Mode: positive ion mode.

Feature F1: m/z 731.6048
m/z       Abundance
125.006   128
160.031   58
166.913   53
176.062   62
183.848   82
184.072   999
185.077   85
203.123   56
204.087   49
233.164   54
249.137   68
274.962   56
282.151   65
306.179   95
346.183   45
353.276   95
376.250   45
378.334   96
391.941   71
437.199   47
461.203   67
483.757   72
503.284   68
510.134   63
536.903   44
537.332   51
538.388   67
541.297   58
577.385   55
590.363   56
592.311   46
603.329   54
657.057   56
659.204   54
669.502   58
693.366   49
[M+H]+ of SM 36:1;O2, C41H83N2O6P (rule-based lipid annotation). RT = 8.4 min.
Fragment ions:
- m/z 233.164 C14H21N2O+
- m/z 249.137 C10H22N2O3P+

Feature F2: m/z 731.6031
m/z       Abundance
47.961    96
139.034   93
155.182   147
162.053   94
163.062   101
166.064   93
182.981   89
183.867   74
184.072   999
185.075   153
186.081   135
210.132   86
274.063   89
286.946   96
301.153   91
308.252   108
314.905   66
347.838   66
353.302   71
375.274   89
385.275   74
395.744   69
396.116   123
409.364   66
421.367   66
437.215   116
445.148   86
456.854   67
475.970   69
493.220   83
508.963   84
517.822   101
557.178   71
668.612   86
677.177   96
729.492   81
Level 3: SM 36:1;O2 | C41H83N2O6P | [M+H]+. RT = 8.6 min.
Fragment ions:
- m/z 166.064 C5H13NO3P+
- m/z 182.981 C2H4N2O6P+
- m/z 184.072 C5H15NO4P+
- m/z 301.153 C10H26N2O6P+
- m/z 421.367 C27H49O3+

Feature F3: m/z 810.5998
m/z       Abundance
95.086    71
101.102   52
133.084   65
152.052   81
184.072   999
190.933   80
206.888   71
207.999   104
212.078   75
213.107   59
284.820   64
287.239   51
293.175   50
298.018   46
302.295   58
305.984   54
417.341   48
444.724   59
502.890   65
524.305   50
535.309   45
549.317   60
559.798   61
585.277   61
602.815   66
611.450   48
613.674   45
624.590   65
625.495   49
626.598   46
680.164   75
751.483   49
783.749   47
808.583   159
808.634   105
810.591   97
Level 3: PC 38:4 | C46H84NO8P | [M+H]+. Sum composition; the individual chains are not resolved. RT = 9.4 min.
Fragment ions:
- m/z 95.086 C7H11+
- m/z 184.072 C5H15NO4P+
- m/z 293.175 C17H25O4+
- m/z 624.590 C39H78NO4+ (loss of C7H7O4P)
- m/z 625.495 C37H70O5P+ (loss of C9H15NO3)
- m/z 810.591 C46H85NO8P+ precursor

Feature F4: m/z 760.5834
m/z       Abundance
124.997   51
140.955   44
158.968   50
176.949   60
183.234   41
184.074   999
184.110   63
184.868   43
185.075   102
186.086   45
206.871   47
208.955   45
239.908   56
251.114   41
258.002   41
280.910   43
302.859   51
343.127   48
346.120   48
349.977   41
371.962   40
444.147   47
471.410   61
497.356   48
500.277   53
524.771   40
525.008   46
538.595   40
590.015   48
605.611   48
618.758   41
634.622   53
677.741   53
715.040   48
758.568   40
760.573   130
phosphatidylcholine; PC 34:1; C42H82NO8P; [M+H]+. RT = 13.3 min.
Fragment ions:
- m/z 158.968 CH4O7P+
- m/z 184.074 C5H15NO4P+
- m/z 184.110 C6H19NO3P+
- m/z 538.595 C36H76NO+

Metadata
Mass spectrometer: maXis
Study design: Untargeted metabolomics of duodenum tissue from germ-free and specific-pathogen-free mice to see how the gut microbiota shapes the small-intestine metabolome, including bile acids. Several animals per group, with QC mixes and blanks.
This injection: method: C18 reverse phase, ESI positive, maXis impact HD; run type: pooled QC
Project: GF vs. SPF Mouse Duodenum
Tags: duodenum, bile acid, mice
